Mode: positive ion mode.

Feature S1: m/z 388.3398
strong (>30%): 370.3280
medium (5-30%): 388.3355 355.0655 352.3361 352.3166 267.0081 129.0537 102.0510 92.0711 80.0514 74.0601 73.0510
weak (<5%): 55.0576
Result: Likely formula C22H45NO4 ([M+H]+, ion C22H46NO4+). Confidence 0.97. Retention time: 543 s.
Peak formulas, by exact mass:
  74.0601: C3H8NO+
  92.0711: C3H10NO2+
  129.0537: C6H9O3+
  370.3280: C22H44NO3+ (loss of H2O)

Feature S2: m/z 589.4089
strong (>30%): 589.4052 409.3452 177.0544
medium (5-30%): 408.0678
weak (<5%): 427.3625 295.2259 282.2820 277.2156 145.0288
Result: Ion formula C35H57O7+; adduct and structure open. Another ion of the same compound would help confirm this. Confidence 0.93. Retention time: 547 s.
Peak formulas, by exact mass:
  177.0544: C10H9O3+
  409.3452: C29H45O+
  589.4052: precursor

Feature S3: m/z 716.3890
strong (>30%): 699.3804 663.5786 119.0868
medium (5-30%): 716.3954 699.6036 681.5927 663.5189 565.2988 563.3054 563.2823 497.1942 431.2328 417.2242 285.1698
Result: Unassigned. Retention time: 555 s.

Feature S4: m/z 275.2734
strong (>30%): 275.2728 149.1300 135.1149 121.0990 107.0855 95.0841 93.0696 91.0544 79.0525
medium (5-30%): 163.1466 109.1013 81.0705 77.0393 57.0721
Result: Ion formula C20H35+; adduct and structure open. Confidence 0.99. Retention time: 560 s.
Peak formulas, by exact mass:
  77.0393: C6H5+
  81.0705: C6H9+
  91.0544: C7H7+
  93.0696: C7H9+
  95.0841: C7H11+
  107.0855: C8H11+
  109.1013: C8H13+
  163.1466: C12H19+
  275.2728: precursor

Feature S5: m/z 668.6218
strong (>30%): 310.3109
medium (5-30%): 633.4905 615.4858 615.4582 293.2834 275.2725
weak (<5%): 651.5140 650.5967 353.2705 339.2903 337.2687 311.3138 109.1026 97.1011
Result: Ion formula C41H82NO5+; adduct and structure open. Confidence 0.98. Retention time: 567 s.
Peak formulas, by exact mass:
  275.2725: C20H35+
  293.2834: C20H37O+
  310.3109: C20H40NO+
  353.2705: C21H37O4+

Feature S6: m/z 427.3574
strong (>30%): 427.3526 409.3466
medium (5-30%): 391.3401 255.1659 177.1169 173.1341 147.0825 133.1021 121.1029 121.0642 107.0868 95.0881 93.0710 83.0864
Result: Ion formula C29H47O2+; adduct and structure open. Confidence 0.92. Retention time: 572 s.
Peak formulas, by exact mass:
  83.0864: C6H11+
  93.0710: C7H9+
  107.0868: C8H11+
  121.0642: C8H9O+
  133.1021: C10H13+
  409.3466: C29H45O+ (loss of H2O)
  427.3526: precursor
Possible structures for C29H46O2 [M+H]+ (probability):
  CC(C)C(O)CCC(C)C1CCC2C3CC=C4C5(CC5)C(=O)CCC4(C)C3CCC12C 0.05
  CC(C)CCCC(C)C1CC(O)C2C3CC=C4C5(CC5)C(=O)CCC4(C)C3CCC12C 0.04
  Antcamphorol H, C=C(CCC(C)C1CCC2C3=CCC4C(C)C(O)CCC4(C)C3=CC(O)C21C)C(C)C 0.03
  none of these 0.88

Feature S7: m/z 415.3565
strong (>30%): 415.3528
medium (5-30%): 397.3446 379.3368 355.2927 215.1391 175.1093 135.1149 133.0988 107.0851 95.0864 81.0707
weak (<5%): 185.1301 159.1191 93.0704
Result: Ion formula C28H47O2+; adduct and structure open. Confidence 0.98. Retention time: 577 s.
Peak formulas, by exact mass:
  81.0707: C6H9+
  93.0704: C7H9+
  95.0864: C7H11+
  107.0851: C8H11+
  379.3368: C28H43+ (loss of 2 H2O)
  397.3446: C28H45O+ (loss of H2O)
  415.3528: precursor
Possible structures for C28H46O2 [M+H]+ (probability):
  C=C1C(=CC=C2CCCC3(C)C2CCC3C(C)CCC(C)C(C)C)CC(O)CC1O 0.05
  CC(C)C(C)C(O)CC(C)C1CCC2C3=CC=C4CC(O)CCC4(C)C3CCC21C 0.04
  CC(C)C(C)CC(O)C(C)C1CCC2C3=CC=C4CC(O)CCC4(C)C3CCC21C 0.04
  none of these 0.87

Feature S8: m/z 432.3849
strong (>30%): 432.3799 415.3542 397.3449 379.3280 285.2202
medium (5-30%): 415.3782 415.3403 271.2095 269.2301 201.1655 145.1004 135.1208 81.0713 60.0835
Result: Ion formula C28H50NO2+; adduct and structure open. Confidence 0.97. Retention time: 578 s.
Peak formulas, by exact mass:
  81.0713: C6H9+
  145.1004: C11H13+
  201.1655: C15H21+
  397.3449: C28H45O+ (loss of H2O + NH3)
  415.3542: C28H47O2+ (loss of NH3)
  432.3799: precursor

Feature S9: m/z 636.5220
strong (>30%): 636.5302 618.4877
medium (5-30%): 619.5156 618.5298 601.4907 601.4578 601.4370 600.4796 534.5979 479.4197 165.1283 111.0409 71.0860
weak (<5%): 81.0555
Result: Unassigned. Retention time: 582 s.

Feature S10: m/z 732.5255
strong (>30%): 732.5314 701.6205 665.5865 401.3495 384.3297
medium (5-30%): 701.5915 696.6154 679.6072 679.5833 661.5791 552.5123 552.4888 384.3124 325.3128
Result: Unknown. Retention time: 584 s.

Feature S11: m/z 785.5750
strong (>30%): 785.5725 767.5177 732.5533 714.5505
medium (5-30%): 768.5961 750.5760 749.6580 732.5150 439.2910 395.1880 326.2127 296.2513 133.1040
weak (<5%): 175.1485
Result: No confident match or formula. Retention time: 584 s.

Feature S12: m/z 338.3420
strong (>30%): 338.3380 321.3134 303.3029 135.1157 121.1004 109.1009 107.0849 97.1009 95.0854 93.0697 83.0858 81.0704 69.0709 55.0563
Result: Ion formula C22H44NO+; adduct and structure open. Class: Fatty Acyls. Confidence 1.00. Retention time: 586 s.
Peak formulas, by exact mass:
  69.0709: C5H9+
  81.0704: C6H9+
  83.0858: C6H11+
  93.0697: C7H9+
  95.0854: C7H11+
  97.1009: C7H13+
  107.0849: C8H11+
  109.1009: C8H13+
  121.1004: C9H13+
  135.1157: C10H15+
  303.3029: C22H39+ (loss of H2O + NH3)
  321.3134: C22H41O+ (loss of NH3)
  338.3380: precursor

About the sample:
Source given for the study: unidentified soil organisms
MS platform: TripleTOF 5600
Sample metadata: material: soil; method: positive mode, TripleTOF 5600
Dataset: Nitrogen deposition soil samples
Tags: untargeted soil metabolomics
